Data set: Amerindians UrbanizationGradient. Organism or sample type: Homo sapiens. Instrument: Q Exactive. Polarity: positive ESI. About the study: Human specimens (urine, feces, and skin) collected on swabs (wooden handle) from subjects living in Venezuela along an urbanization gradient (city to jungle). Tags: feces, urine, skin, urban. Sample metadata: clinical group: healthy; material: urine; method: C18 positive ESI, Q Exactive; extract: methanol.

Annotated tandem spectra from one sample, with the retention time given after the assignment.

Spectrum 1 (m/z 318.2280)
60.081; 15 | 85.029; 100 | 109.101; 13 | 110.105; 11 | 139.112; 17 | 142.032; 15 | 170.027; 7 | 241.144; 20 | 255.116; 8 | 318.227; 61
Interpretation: Fragments are those of a acylcarnitine. Mass fits CAR 9:0;O, C16H31NO5, as [M+H]+. Retention time: 2.2 min.
Peak formulas, by exact mass: 60.081: C3H10N+; 85.029: C4H5O2+; 109.101: C8H13+; 139.112: C9H15O+; 241.144: C13H21O4+; 318.227: C16H32NO5+ precursor

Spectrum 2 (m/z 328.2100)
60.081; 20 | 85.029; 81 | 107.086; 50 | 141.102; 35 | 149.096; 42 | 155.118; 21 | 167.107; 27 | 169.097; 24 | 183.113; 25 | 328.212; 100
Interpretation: Fragments are those of a acylcarnitine. Mass fits CAR 10:2;O, C17H29NO5, as [M+H]+. Retention time: 2.4 min.
Peak formulas, by exact mass: 60.081: C3H10N+; 85.029: C4H5O2+; 107.086: C8H11+; 149.096: C10H13O+; 167.107: C10H15O2+; 328.212: C17H30NO5+ precursor

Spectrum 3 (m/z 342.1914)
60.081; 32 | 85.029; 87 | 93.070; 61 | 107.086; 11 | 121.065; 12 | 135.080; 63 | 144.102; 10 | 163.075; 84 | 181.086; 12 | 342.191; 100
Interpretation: acylcarnitine; CAR 10:3;O2; C17H27NO6; [M+H]+. Retention time: 2.5 min.
Peak formulas, by exact mass: 60.081: C3H10N+; 85.029: C4H5O2+; 93.070: C7H9+; 107.086: C8H11+; 121.065: C8H9O+; 135.080: C9H11O+; 144.102: C7H14NO2+; 163.075: C10H11O2+; 181.086: C10H13O3+; 342.191: C17H28NO6+ precursor

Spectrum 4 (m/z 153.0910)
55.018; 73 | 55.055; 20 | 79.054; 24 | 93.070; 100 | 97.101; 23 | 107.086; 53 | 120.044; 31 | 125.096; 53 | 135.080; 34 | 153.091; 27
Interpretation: Composition C9H13O2+; not identified further. Confidence 1.00. Retention time: 2.8 min.
Peak formulas, by exact mass: 55.018: C3H3O+; 55.055: C4H7+; 79.054: C6H7+; 93.070: C7H9+; 97.101: C7H13+; 107.086: C8H11+; 125.096: C8H13O+; 135.080: C9H11O+; 153.091: C9H13O2+ precursor

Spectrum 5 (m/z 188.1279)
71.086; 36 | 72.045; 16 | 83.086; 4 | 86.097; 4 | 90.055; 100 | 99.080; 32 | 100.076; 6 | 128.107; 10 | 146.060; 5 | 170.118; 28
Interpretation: Ion C9H18NO3+, likely [M+H]+ of C9H17NO3; structure open. Class: Carboxylic acids and derivatives. Confidence 0.98. Retention time: 2.3 min.
Peak formulas, by exact mass: 71.086: C5H11+; 72.045: C3H6NO+; 83.086: C6H11+; 90.055: C3H8NO2+; 99.080: C6H11O+; 100.076: C5H10NO+; 128.107: C7H14NO+; 170.118: C9H16NO2+
Structure candidates for C9H17NO3 [M+H]+, most likely first: 2-(hexanoylamino)propanoic acid, CCCCCC(=O)NC(C)C(=O)O 0.07; 3-(hexanoylamino)propanoic acid, CCCCCC(=O)NCCC(=O)O (in silico) 0.05; something else 0.88

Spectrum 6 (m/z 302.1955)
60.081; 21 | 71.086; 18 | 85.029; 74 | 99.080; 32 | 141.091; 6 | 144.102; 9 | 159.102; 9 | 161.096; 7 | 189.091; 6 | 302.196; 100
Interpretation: Lipid: CAR 8:1;O (C15H27NO5, [M+H]+). Retention time: 2.6 min.
Peak formulas, by exact mass: 60.081: C3H10N+; 71.086: C5H11+; 85.029: C4H5O2+; 99.080: C6H11O+; 141.091: C8H13O2+; 144.102: C7H14NO2+; 159.102: C8H15O3+; 161.096: C11H13O+; 189.091: C12H13O2+; 302.196: C15H28NO5+ precursor

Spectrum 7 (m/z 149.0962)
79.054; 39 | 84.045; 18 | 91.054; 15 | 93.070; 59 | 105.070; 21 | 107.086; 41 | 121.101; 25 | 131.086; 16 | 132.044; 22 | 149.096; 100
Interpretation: Composition C10H13O+; not identified further. Possibly formed in the source. Confidence 1.00. Retention time: 2.1 min.
Peak formulas, by exact mass: 79.054: C6H7+; 91.054: C7H7+; 93.070: C7H9+; 105.070: C8H9+; 107.086: C8H11+; 121.101: C9H13+; 131.086: C10H11+; 149.096: C10H13O+ precursor

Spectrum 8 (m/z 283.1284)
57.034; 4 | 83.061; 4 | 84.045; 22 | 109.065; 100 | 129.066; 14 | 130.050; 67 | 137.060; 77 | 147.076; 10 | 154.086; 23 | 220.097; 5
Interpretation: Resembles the [M+H]+ spectrum of a known compound (CC=CC=CC(=O)NC(CCC(N)=O)C(=O)O, m/z 241.1183); the precursor differs by +C2H2O. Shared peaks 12, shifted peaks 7. Formula C13H18N2O5, [M+H]+. The formula is firmer than the structure. Retention time: 2.3 min.
Peak formulas, by exact mass: 57.034: C3H5O+; 83.061: C4H7N2+; 84.045: C4H6NO+; 109.065: C7H9O+; 129.066: C5H9N2O2+; 130.050: C5H8NO3+; 137.060: C8H9O2+; 147.076: C5H11N2O3+; 154.086: C8H12NO2+

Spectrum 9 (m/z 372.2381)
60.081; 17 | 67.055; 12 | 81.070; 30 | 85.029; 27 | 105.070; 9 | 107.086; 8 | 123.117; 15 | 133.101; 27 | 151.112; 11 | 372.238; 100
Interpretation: CAR 12:2;O2, C19H33NO6, [M+H]+; acylcarnitine by its class-specific fragments. Retention time: 2.6 min.
Peak formulas, by exact mass: 60.081: C3H10N+; 67.055: C5H7+; 81.070: C6H9+; 85.029: C4H5O2+; 105.070: C8H9+; 107.086: C8H11+; 123.117: C9H15+; 133.101: C10H13+; 151.112: C10H15O+; 372.238: C19H34NO6+ precursor

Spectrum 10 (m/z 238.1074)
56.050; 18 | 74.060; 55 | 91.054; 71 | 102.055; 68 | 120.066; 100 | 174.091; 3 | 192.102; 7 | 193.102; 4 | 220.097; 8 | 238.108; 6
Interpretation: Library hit: CC(O)C(NC(=O)Cc1ccccc1)C(=O)O; C12H15NO4; [M+H]+. Retention time: 2.1 min.
Peak formulas, by exact mass: 56.050: C3H6N+; 74.060: C3H8NO+; 91.054: C7H7+ benzyl/tropylium; 102.055: C4H8NO2+; 120.066: C4H10NO3+ (piece *NC(C(=O)O)C(C)O); 174.091: C11H12NO+; 192.102: C11H14NO2+; 220.097: C12H14NO3+; 238.108: C12H16NO4+ precursor

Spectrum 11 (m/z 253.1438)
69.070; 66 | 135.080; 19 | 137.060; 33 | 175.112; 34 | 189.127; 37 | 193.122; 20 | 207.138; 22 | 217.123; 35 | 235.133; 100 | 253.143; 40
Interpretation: Composition C14H21O4+; not identified further. Confidence 1.00. Retention time: 2.8 min.
Peak formulas, by exact mass: 69.070: C5H9+; 135.080: C9H11O+; 137.060: C8H9O2+; 175.112: C12H15O+; 189.127: C13H17O+; 193.122: C12H17O2+; 207.138: C13H19O2+; 217.123: C14H17O2+; 235.133: C14H19O3+; 253.143: C14H21O4+ precursor

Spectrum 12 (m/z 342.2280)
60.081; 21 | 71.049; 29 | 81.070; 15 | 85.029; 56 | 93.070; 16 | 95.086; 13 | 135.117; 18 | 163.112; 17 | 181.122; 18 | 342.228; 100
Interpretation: [M+H]+ of CAR 11:2;O, C18H31NO5 (rule-based lipid annotation). Retention time: 2.8 min.
Peak formulas, by exact mass: 60.081: C3H10N+; 71.049: C4H7O+; 81.070: C6H9+; 85.029: C4H5O2+; 93.070: C7H9+; 95.086: C7H11+; 135.117: C10H15+; 163.112: C11H15O+; 181.122: C11H17O2+; 342.228: C18H32NO5+ precursor

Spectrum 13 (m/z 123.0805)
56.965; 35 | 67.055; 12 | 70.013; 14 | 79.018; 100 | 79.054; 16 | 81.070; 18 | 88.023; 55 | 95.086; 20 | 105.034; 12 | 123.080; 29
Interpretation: Ion C8H11O+, likely [M+H]+ of C8H10O; structure open. Confidence 0.97. Retention time: 2.4 min.
Peak formulas, by exact mass: 67.055: C5H7+; 79.018: C5H3O+; 79.054: C6H7+; 81.070: C6H9+; 95.086: C7H11+; 123.080: C8H11O+ precursor

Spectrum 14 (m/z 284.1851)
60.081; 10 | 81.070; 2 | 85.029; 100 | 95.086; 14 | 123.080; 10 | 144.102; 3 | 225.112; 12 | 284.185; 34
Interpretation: Lipid: CAR 8:2 (C15H25NO4, [M+H]+). Retention time: 2.5 min.
Peak formulas, by exact mass: 60.081: C3H10N+; 85.029: C4H5O2+; 95.086: C7H11+; 123.080: C8H11O+; 225.112: C12H17O4+; 284.185: C15H26NO4+ precursor

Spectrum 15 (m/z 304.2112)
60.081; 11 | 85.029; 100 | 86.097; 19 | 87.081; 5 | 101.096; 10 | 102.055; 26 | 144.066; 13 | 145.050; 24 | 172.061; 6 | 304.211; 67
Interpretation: acylcarnitine; CAR 8:0;O; C15H29NO5; [M+H]+. Retention time: 2.3 min.
Peak formulas, by exact mass: 60.081: C3H10N+; 85.029: C4H5O2+; 86.097: C5H12N+; 87.081: C5H11O+; 101.096: C6H13O+; 102.055: C4H8NO2+; 144.066: C6H10NO3+; 145.050: C6H9O4+; 304.211: C15H30NO5+ precursor

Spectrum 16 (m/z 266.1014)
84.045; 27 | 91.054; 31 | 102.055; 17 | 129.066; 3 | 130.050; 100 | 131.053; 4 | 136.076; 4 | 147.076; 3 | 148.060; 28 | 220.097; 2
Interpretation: [M+H]+ of N-Phenylacetylglutamic acid (C13H15NO5); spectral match. c1ccccc1CC(=O)NC(CCC(=O)O)C(=O)O. (Carboxylic acids and derivatives). Retention time: 2.1 min.
Peak formulas, by exact mass: 84.045: C4H6NO+; 91.054: C7H7+ benzyl/tropylium; 102.055: C4H8NO2+; 130.050: C5H8NO3+; 148.060: C5H10NO4+ (piece *NC(CCC(=O)O)C(=O)O); 220.097: C12H14NO3+

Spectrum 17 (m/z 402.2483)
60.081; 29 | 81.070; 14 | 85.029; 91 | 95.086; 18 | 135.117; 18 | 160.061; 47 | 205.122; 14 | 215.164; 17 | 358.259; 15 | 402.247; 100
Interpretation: Ion C20H36NO7+, likely [M+H]+ of C20H35NO7; structure open. Class: Fatty Acyls. Confidence 0.96. Retention time: 2.7 min.
Peak formulas, by exact mass: 60.081: C3H10N+; 81.070: C6H9+; 85.029: C4H5O2+; 95.086: C7H11+; 135.117: C10H15+; 160.061: C6H10NO4+; 205.122: C13H17O2+; 215.164: C12H23O3+; 358.259: C19H36NO5+; 402.247: C20H36NO7+ precursor

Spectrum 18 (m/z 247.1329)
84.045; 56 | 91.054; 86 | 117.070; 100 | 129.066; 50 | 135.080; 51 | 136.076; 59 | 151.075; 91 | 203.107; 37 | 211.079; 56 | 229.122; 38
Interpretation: Composition C15H19O3+; not identified further. Confidence 0.99. Retention time: 2.9 min.
Peak formulas, by exact mass: 91.054: C7H7+; 117.070: C9H9+; 135.080: C9H11O+; 151.075: C9H11O2+; 203.107: C13H15O2+; 229.122: C15H17O2+
Structure candidates, most likely first: C=C1CC=CC2(C)CC3(O)OC(=O)C(C)=C3CC12 as [M+H]+ 0.13; Istanbulin A, CC1=C2CC3(C)C(C)CCC(=O)C3CC2(O)OC1=O as [M+H-H2O]+ 0.06; something else 0.81

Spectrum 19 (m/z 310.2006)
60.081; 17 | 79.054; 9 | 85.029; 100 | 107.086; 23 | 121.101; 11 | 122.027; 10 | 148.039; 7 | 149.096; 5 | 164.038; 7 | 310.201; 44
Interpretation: Fragments are those of a acylcarnitine. Mass fits CAR 10:3, C17H27NO4, as [M+H]+. Retention time: 2.3 min.
Peak formulas, by exact mass: 60.081: C3H10N+; 79.054: C6H7+; 85.029: C4H5O2+; 107.086: C8H11+; 121.101: C9H13+; 148.039: C8H6NO2+; 149.096: C10H13O+; 310.201: C17H28NO4+ precursor

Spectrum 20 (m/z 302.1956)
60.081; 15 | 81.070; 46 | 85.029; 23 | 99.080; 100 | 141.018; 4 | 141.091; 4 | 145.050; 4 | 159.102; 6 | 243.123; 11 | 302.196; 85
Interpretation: Ion C15H28NO5+, likely [M+H]+ of C15H27NO5; structure open. Confidence 0.94. Retention time: 2.1 min.
Peak formulas, by exact mass: 60.081: C3H10N+; 81.070: C6H9+; 85.029: C4H5O2+; 99.080: C6H11O+; 141.018: C6H5O4+; 141.091: C8H13O2+; 159.102: C8H15O3+; 243.123: C12H19O5+; 302.196: C15H28NO5+ precursor
Structure candidates for C15H27NO5 [M+H]+, most likely first: CC1CCCC(CC(=O)OC(CC(=O)[O-])C[N+](C)(C)C)O1 (in silico) 0.12; CCC1CCC(CC(=O)OC(CC(=O)[O-])C[N+](C)(C)C)O1 (in silico) 0.03; something else 0.85

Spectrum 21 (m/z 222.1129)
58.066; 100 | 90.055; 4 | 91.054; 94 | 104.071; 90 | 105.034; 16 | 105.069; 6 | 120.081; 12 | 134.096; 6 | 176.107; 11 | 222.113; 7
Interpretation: Ion C12H16NO3+, likely [M+H]+ of C12H15NO3; structure open. Class: Carboxylic acids and derivatives. Confidence 0.98. Retention time: 2.7 min.
Peak formulas, by exact mass: 58.066: C3H8N+; 91.054: C7H7+; 104.071: C4H10NO2+; 105.034: C7H5O+; 105.069: C8H9+; 120.081: C8H10N+; 134.096: C9H12N+; 176.107: C11H14NO+; 222.113: C12H16NO3+ precursor

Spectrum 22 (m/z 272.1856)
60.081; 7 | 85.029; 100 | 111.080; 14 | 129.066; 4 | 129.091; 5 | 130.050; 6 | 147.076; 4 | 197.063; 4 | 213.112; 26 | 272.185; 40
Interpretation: Level 3: CAR 7:1 | C14H25NO4 | [M+H]+. Retention time: 2.5 min.
Peak formulas, by exact mass: 60.081: C3H10N+; 85.029: C4H5O2+; 111.080: C7H11O+; 129.091: C7H13O2+; 130.050: C5H8NO3+; 213.112: C11H17O4+; 272.185: C14H26NO4+ precursor

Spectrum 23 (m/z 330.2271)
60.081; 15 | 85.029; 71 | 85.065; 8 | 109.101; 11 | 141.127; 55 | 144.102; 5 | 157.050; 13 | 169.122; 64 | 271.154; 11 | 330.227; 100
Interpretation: Level 3: CAR 10:1;O | C17H31NO5 | [M+H]+. Retention time: 2.8 min.
Peak formulas, by exact mass: 60.081: C3H10N+; 85.029: C4H5O2+; 85.065: C5H9O+; 109.101: C8H13+; 141.127: C9H17O+; 144.102: C7H14NO2+; 157.050: C7H9O4+; 169.122: C10H17O2+; 271.154: C14H23O5+; 330.227: C17H32NO5+ precursor

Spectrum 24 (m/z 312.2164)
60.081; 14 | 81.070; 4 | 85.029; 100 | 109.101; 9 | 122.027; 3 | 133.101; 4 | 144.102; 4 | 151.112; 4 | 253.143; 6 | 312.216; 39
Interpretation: Lipid: CAR 10:2 (C17H29NO4, [M+H]+). Retention time: 2.4 min.
Peak formulas, by exact mass: 60.081: C3H10N+; 85.029: C4H5O2+; 109.101: C8H13+; 151.112: C10H15O+; 253.143: C14H21O4+; 312.216: C17H30NO4+ precursor

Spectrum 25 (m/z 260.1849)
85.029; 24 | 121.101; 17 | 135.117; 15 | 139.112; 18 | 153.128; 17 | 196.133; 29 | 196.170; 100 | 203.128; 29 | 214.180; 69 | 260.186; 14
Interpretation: Composition C13H26NO4+; not identified further. Confidence 1.00. Retention time: 2.7 min.
Peak formulas, by exact mass: 85.029: C4H5O2+; 121.101: C9H13+; 135.117: C10H15+; 139.112: C9H15O+; 153.128: C10H17O+; 196.133: C11H18NO2+; 196.170: C12H22NO+; 203.128: C10H19O4+; 214.180: C12H24NO2+; 260.186: C13H26NO4+ precursor

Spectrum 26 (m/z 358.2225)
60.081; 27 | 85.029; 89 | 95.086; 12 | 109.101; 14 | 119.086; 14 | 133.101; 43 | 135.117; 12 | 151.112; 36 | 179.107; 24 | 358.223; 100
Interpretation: Level 3: CAR 11:2;O2 | C18H31NO6 | [M+H]+. The places of the oxygens and of any double bond are not determined. Retention time: 2.6 min.
Peak formulas, by exact mass: 60.081: C3H10N+; 85.029: C4H5O2+; 95.086: C7H11+; 109.101: C8H13+; 119.086: C9H11+; 133.101: C10H13+; 135.117: C10H15+; 151.112: C10H15O+; 179.107: C11H15O2+; 358.223: C18H32NO6+ precursor

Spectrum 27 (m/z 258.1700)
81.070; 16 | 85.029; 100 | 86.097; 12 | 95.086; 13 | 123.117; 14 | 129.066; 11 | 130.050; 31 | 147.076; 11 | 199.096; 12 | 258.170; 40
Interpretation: Lipid: CAR 6:1 (C13H23NO4, [M+H]+). Retention time: 2.5 min.
Peak formulas, by exact mass: 81.070: C6H9+; 85.029: C4H5O2+; 86.097: C5H12N+; 95.086: C7H11+; 123.117: C9H15+; 130.050: C5H8NO3+; 199.096: C10H15O4+; 258.170: C13H24NO4+ precursor

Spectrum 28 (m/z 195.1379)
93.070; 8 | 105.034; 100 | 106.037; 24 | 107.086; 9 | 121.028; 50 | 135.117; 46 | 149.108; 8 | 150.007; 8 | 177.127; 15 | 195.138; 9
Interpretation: Composition C12H19O2+; not identified further. Confidence 1.00. Retention time: 2.1 min.
Peak formulas, by exact mass: 93.070: C7H9+; 105.034: C7H5O+; 107.086: C8H11+; 135.117: C10H15+; 177.127: C12H17O+; 195.138: C12H19O2+ precursor

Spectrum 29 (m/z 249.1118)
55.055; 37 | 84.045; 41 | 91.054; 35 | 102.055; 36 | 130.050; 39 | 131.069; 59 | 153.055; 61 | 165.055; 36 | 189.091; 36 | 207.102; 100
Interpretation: Composition C14H17O4+; not identified further. Confidence 0.99. Retention time: 2.7 min.
Peak formulas, by exact mass: 55.055: C4H7+; 91.054: C7H7+; 153.055: C8H9O3+; 165.055: C9H9O3+; 189.091: C12H13O2+; 207.102: C12H15O3+

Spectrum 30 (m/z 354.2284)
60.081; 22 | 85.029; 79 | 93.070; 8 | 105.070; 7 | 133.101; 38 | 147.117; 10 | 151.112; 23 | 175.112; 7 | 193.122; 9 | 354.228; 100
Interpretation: [M+H]+ of CAR 12:3;O, C19H31NO5 (rule-based lipid annotation). Retention time: 2.8 min.
Peak formulas, by exact mass: 60.081: C3H10N+; 85.029: C4H5O2+; 93.070: C7H9+; 105.070: C8H9+; 133.101: C10H13+; 147.117: C11H15+; 151.112: C10H15O+; 175.112: C12H15O+; 193.122: C12H17O2+; 354.228: C19H32NO5+ precursor

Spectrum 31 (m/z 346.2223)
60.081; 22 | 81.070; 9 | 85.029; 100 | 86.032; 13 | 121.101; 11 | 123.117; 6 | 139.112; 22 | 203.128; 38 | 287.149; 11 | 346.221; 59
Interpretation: CAR 10:1;O2, C17H31NO6, [M+H]+; acylcarnitine by its class-specific fragments. Retention time: 2.6 min.
Peak formulas, by exact mass: 60.081: C3H10N+; 81.070: C6H9+; 85.029: C4H5O2+; 121.101: C9H13+; 123.117: C9H15+; 139.112: C9H15O+; 203.128: C10H19O4+; 287.149: C14H23O6+; 346.221: C17H32NO6+ precursor

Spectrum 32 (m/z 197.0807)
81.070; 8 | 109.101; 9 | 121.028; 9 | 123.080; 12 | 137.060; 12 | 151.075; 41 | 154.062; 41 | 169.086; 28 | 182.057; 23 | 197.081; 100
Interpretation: Composition C10H13O4+; not identified further. Confidence 1.00. Retention time: 2.7 min.
Peak formulas, by exact mass: 81.070: C6H9+; 109.101: C8H13+; 121.028: C7H5O2+; 123.080: C8H11O+; 137.060: C8H9O2+; 151.075: C9H11O2+; 154.062: C8H10O3+•; 169.086: C9H13O3+; 182.057: C9H10O4+•; 197.081: C10H13O4+ precursor

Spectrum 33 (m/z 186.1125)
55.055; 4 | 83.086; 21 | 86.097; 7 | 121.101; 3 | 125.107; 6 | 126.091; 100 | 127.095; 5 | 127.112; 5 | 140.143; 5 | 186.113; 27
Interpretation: Composition C9H16NO3+; not identified further. Confidence 0.99. Retention time: 2.2 min.
Peak formulas, by exact mass: 55.055: C4H7+; 83.086: C6H11+; 86.097: C5H12N+; 126.091: C7H12NO+; 127.112: C8H15O+; 186.113: C9H16NO3+ precursor
